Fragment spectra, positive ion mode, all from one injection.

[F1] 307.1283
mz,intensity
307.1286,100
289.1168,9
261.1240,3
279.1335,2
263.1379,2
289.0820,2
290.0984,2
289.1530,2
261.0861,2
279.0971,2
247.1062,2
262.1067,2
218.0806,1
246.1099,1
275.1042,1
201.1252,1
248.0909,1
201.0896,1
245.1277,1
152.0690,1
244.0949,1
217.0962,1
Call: Ion formula C15H19N2O5+; adduct and structure open. (p = 0.99). RT = 60 s.
Peaks:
m/z 307.1286 C15H19N2O5+ precursor
m/z 289.1168 C15H17N2O4+ loss of H2O
m/z 279.1335 C14H19N2O4+ loss of CO
m/z 279.0971 C13H15N2O5+ loss of C2H4
m/z 263.1379 C14H19N2O3+ loss of CO2
m/z 262.1067 C14H16NO4+ loss of CH3NO
m/z 261.0861 C13H13N2O4+ loss of C2H6O
m/z 248.0909 C13H14NO4+ loss of C2H5NO
m/z 247.1062 C13H15N2O3+ loss of C2H4O2
m/z 245.1277 C14H17N2O2+ loss of CH2O3
m/z 218.0806 C12H12NO3+ loss of C3H7NO2
m/z 217.0962 C12H13N2O2+ loss of C3H6O3
m/z 201.0896 C13H13O2+

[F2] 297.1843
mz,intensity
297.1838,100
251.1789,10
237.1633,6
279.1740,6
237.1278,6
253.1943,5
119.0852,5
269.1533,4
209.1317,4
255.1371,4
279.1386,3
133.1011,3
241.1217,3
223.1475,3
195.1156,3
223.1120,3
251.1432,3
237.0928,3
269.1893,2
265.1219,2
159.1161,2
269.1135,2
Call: Ion formula C20H25O2+; adduct and structure open. (p = 0.99). RT = 487 s.
Peaks:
m/z 297.1838 C20H25O2+ precursor
m/z 279.1740 C20H23O+ loss of H2O
m/z 269.1893 C19H25O+ loss of CO
m/z 269.1533 C18H21O2+ loss of C2H4
m/z 255.1371 C17H19O2+ loss of C3H6
m/z 253.1943 C19H25+ loss of CO2
m/z 251.1789 C19H23+ loss of CH2O2
m/z 251.1432 C18H19O+ loss of C2H6O
m/z 241.1217 C16H17O2+ loss of C4H8
m/z 237.1633 C18H21+ loss of C2H4O2
m/z 223.1475 C17H19+ loss of C3H6O2
m/z 209.1317 C16H17+ loss of C4H8O2
m/z 195.1156 C15H15+
m/z 159.1161 C12H15+
m/z 133.1011 C10H13+
m/z 119.0852 C9H11+

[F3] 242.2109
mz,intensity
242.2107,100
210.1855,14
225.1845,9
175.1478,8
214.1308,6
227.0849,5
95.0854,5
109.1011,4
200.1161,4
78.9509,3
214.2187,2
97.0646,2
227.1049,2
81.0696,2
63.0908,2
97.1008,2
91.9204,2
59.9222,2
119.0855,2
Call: Ion formula C14H28NO2+; adduct and structure open. (p = 0.91). RT = 501 s.
Peaks:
m/z 242.2107 C14H28NO2+ precursor
m/z 225.1845 C14H25O2+ loss of NH3
m/z 210.1855 C13H24NO+ loss of CH4O
m/z 175.1478 C13H19+ loss of CH9NO2
m/z 119.0855 C9H11+
m/z 109.1011 C8H13+
m/z 97.1008 C7H13+
m/z 97.0646 C6H9O+
m/z 95.0854 C7H11+
m/z 81.0696 C6H9+
Chance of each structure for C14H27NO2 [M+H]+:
methyl (Z)-13-aminotridec-8-enoate, COC(=O)CCCCCCC=CCCCCN, p=16%
not listed, p=84%

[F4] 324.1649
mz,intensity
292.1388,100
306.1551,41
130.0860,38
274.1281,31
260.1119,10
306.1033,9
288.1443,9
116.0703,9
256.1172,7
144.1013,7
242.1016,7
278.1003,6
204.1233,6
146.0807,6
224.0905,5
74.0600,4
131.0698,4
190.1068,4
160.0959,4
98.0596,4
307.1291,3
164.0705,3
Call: Ion C13H26NO8+, likely [M+H]+ of C13H25NO8; structure open. (p = 0.97). RT = 52 s.
Peaks:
m/z 292.1388 C12H22NO7+ loss of CH4O
m/z 288.1443 C13H22NO6+ loss of 2 H2O
m/z 274.1281 C12H20NO6+ loss of CH6O2
m/z 260.1119 C11H18NO6+ loss of C2H8O2
m/z 256.1172 C12H18NO5+ loss of CH8O3
m/z 242.1016 C11H16NO5+ loss of C2H10O3
m/z 224.0905 C11H14NO4+
m/z 204.1233 C9H18NO4+
m/z 146.0807 C6H12NO3+
m/z 144.1013 C7H14NO2+
m/z 131.0698 C6H11O3+
m/z 130.0860 C6H12NO2+
m/z 116.0703 C5H10NO2+
m/z 74.0600 C3H8NO+

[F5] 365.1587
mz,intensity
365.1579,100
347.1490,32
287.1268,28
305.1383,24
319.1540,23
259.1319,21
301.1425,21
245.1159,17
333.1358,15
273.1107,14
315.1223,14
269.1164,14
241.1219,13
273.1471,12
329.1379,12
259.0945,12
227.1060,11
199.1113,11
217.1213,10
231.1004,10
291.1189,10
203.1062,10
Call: Ion formula C19H25O7+; adduct and structure open. (p = 0.98). RT = 344 s.
Peaks:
m/z 365.1579 C19H25O7+ precursor
m/z 347.1490 C19H23O6+ loss of H2O
m/z 329.1379 C19H21O5+ loss of 2 H2O
m/z 319.1540 C18H23O5+ loss of CH2O2
m/z 315.1223 C18H19O5+ loss of CH6O2
m/z 305.1383 C17H21O5+ loss of C2H4O2
m/z 301.1425 C18H21O4+ loss of CH2O2 + H2O
m/z 287.1268 C17H19O4+ loss of C2H6O3
m/z 273.1471 C17H21O3+ loss of C2H4O4
m/z 273.1107 C16H17O4+ loss of C3H8O3
m/z 269.1164 C17H17O3+ loss of C2H8O4
m/z 259.1319 C16H19O3+
m/z 259.0945 C15H15O4+
m/z 245.1159 C15H17O3+
m/z 241.1219 C16H17O2+
m/z 231.1004 C14H15O3+
m/z 227.1060 C15H15O2+
m/z 217.1213 C14H17O2+
m/z 203.1062 C13H15O2+
m/z 199.1113 C14H15O+

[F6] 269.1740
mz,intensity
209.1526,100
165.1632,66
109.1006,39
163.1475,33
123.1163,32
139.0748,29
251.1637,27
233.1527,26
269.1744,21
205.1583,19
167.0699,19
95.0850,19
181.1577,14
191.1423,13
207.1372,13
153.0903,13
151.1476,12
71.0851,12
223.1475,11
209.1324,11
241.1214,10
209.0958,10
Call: Ion formula C15H25O4+; adduct and structure open. (p = 0.99). RT = 504 s.
Peaks:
m/z 269.1744 C15H25O4+ precursor
m/z 251.1637 C15H23O3+ loss of H2O
m/z 233.1527 C15H21O2+ loss of 2 H2O
m/z 209.1526 C13H21O2+ loss of C2H4O2
m/z 207.1372 C13H19O2+ loss of C2H6O2
m/z 205.1583 C14H21O+ loss of CH2O2 + H2O
m/z 191.1423 C13H19O+ loss of C2H6O3
m/z 181.1577 C12H21O+ loss of C3H4O3
m/z 167.0699 C9H11O3+
m/z 165.1632 C12H21+
m/z 163.1475 C12H19+
m/z 153.0903 C9H13O2+
m/z 151.1476 C11H19+
m/z 139.0748 C8H11O2+
m/z 123.1163 C9H15+
m/z 109.1006 C8H13+
m/z 95.0850 C7H11+
m/z 71.0851 C5H11+

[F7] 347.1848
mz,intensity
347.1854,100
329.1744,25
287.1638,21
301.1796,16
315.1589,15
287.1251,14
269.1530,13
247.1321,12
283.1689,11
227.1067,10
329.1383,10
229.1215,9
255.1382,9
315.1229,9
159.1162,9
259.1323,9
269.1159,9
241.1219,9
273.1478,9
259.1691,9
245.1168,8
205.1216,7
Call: Ion formula C20H27O5+; adduct and structure open. (p = 0.99). RT = 459 s.
Peaks:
m/z 347.1854 C20H27O5+ precursor
m/z 329.1744 C20H25O4+ loss of H2O
m/z 315.1589 C19H23O4+ loss of CH4O
m/z 301.1796 C19H25O3+ loss of CH2O2
m/z 287.1638 C18H23O3+ loss of C2H4O2
m/z 283.1689 C19H23O2+ loss of CH2O2 + H2O
m/z 273.1478 C17H21O3+ loss of C3H6O2
m/z 269.1530 C18H21O2+ loss of C2H6O3
m/z 269.1159 C17H17O3+ loss of C3H10O2
m/z 259.1691 C17H23O2+ loss of C3H4O3
m/z 259.1323 C16H19O3+ loss of C4H8O2
m/z 247.1321 C15H19O3+
m/z 245.1168 C15H17O3+
m/z 241.1219 C16H17O2+
m/z 229.1215 C15H17O2+
m/z 227.1067 C15H15O2+
m/z 205.1216 C13H17O2+
m/z 159.1162 C12H15+

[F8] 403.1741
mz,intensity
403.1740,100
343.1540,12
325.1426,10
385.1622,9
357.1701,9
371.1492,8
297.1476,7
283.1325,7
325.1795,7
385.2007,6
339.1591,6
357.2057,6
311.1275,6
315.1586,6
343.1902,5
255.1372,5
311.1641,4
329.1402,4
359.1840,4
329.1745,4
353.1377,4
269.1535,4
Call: Ion formula C22H27O7+; adduct and structure open. (p = 0.97). RT = 408 s.
Peaks:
m/z 403.1740 C22H27O7+ precursor
m/z 385.1622 C22H25O6+ loss of H2O
m/z 371.1492 C21H23O6+ loss of CH4O
m/z 359.1840 C21H27O5+ loss of CO2
m/z 353.1377 C21H21O5+ loss of CH6O2
m/z 343.1540 C20H23O5+ loss of C2H4O2
m/z 339.1591 C21H23O4+ loss of CH2O2 + H2O
m/z 329.1745 C20H25O4+ loss of C2H2O3
m/z 325.1795 C21H25O3+ loss of CH2O4
m/z 325.1426 C20H21O4+ loss of C2H6O3
m/z 315.1586 C19H23O4+ loss of C3H4O3
m/z 311.1641 C20H23O3+ loss of C2H4O4
m/z 311.1275 C19H19O4+ loss of C3H8O3
m/z 297.1476 C19H21O3+
m/z 283.1325 C18H19O3+
m/z 269.1535 C18H21O2+
m/z 255.1372 C17H19O2+

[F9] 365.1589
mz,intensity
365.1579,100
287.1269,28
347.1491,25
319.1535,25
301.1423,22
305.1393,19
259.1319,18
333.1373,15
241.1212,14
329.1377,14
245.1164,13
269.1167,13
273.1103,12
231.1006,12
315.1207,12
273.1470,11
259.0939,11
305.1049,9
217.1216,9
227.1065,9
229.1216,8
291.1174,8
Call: Ion C19H25O7+, likely [M+H]+ of C19H24O7; structure open. (p = 0.94). RT = 320 s.
Peaks:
m/z 365.1579 C19H25O7+ precursor
m/z 347.1491 C19H23O6+ loss of H2O
m/z 329.1377 C19H21O5+ loss of 2 H2O
m/z 319.1535 C18H23O5+ loss of CH2O2
m/z 315.1207 C18H19O5+ loss of CH6O2
m/z 301.1423 C18H21O4+ loss of CH2O2 + H2O
m/z 287.1269 C17H19O4+ loss of C2H6O3
m/z 273.1470 C17H21O3+ loss of C2H4O4
m/z 273.1103 C16H17O4+ loss of C3H8O3
m/z 269.1167 C17H17O3+ loss of C2H8O4
m/z 259.1319 C16H19O3+
m/z 245.1164 C15H17O3+
m/z 241.1212 C16H17O2+
m/z 231.1006 C14H15O3+
m/z 229.1216 C15H17O2+
m/z 227.1065 C15H15O2+
m/z 217.1216 C14H17O2+

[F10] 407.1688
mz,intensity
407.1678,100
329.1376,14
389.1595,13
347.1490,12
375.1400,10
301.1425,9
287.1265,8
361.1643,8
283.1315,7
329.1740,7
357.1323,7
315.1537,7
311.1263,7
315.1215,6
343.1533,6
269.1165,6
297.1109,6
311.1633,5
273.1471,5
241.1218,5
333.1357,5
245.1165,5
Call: Ion formula C21H27O8+; adduct and structure open. (p = 0.92). RT = 370 s.
Peaks:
m/z 407.1678 C21H27O8+ precursor
m/z 389.1595 C21H25O7+ loss of H2O
m/z 361.1643 C20H25O6+ loss of CH2O2
m/z 357.1323 C20H21O6+ loss of CH6O2
m/z 347.1490 C19H23O6+ loss of C2H4O2
m/z 343.1533 C20H23O5+ loss of CH2O2 + H2O
m/z 329.1740 C20H25O4+ loss of CH2O4
m/z 329.1376 C19H21O5+ loss of C2H6O3
m/z 315.1215 C18H19O5+ loss of C3H8O3
m/z 311.1633 C20H23O3+ loss of CH4O5
m/z 311.1263 C19H19O4+ loss of C2H8O4
m/z 301.1425 C18H21O4+
m/z 297.1109 C18H17O4+
m/z 287.1265 C17H19O4+
m/z 283.1315 C18H19O3+
m/z 273.1471 C17H21O3+
m/z 269.1165 C17H17O3+
m/z 245.1165 C15H17O3+
m/z 241.1218 C16H17O2+

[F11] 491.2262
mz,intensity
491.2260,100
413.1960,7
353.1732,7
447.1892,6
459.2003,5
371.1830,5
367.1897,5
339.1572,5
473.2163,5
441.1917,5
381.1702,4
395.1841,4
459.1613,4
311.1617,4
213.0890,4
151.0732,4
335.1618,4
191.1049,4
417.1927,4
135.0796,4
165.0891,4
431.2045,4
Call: Ion formula C26H35O9+; adduct and structure open. (p = 0.91). RT = 460 s.
Peaks:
m/z 491.2260 C26H35O9+ precursor
m/z 473.2163 C26H33O8+ loss of H2O
m/z 459.2003 C25H31O8+ loss of CH4O
m/z 431.2045 C24H31O7+ loss of C2H4O2
m/z 413.1960 C24H29O6+ loss of C2H6O3
m/z 395.1841 C24H27O5+ loss of C2H8O4
m/z 371.1830 C22H27O5+
m/z 367.1897 C23H27O4+
m/z 353.1732 C22H25O4+
m/z 339.1572 C21H23O4+
m/z 135.0796 C9H11O+

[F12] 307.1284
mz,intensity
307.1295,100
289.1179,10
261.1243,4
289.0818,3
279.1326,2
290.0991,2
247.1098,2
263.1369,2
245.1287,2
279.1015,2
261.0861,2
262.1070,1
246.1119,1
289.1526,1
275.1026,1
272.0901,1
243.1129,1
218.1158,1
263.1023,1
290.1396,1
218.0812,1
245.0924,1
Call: Ion formula C15H19N2O5+; adduct and structure open. (p = 0.99). RT = 103 s.
Peaks:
m/z 307.1295 C15H19N2O5+ precursor
m/z 289.1179 C15H17N2O4+ loss of H2O
m/z 279.1326 C14H19N2O4+ loss of CO
m/z 275.1026 C14H15N2O4+ loss of CH4O
m/z 272.0901 C15H14NO4+ loss of H2O + NH3
m/z 263.1023 C13H15N2O4+ loss of C2H4O
m/z 262.1070 C14H16NO4+ loss of CH3NO
m/z 261.0861 C13H13N2O4+ loss of C2H6O
m/z 246.1119 C14H16NO3+ loss of CH3NO2
m/z 245.1287 C14H17N2O2+ loss of CH2O3
m/z 243.1129 C14H15N2O2+ loss of CH2O2 + H2O
m/z 218.0812 C12H12NO3+ loss of C3H7NO2

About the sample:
Source given for the study: environmental samples
Instrument: Q Exactive
Study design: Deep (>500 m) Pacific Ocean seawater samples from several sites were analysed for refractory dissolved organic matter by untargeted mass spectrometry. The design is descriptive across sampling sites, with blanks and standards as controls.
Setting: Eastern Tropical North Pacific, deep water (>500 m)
Material: deep seawater dissolved organic matter
Data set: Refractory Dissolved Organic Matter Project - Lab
Tags: dissolved organic matter
MassIVE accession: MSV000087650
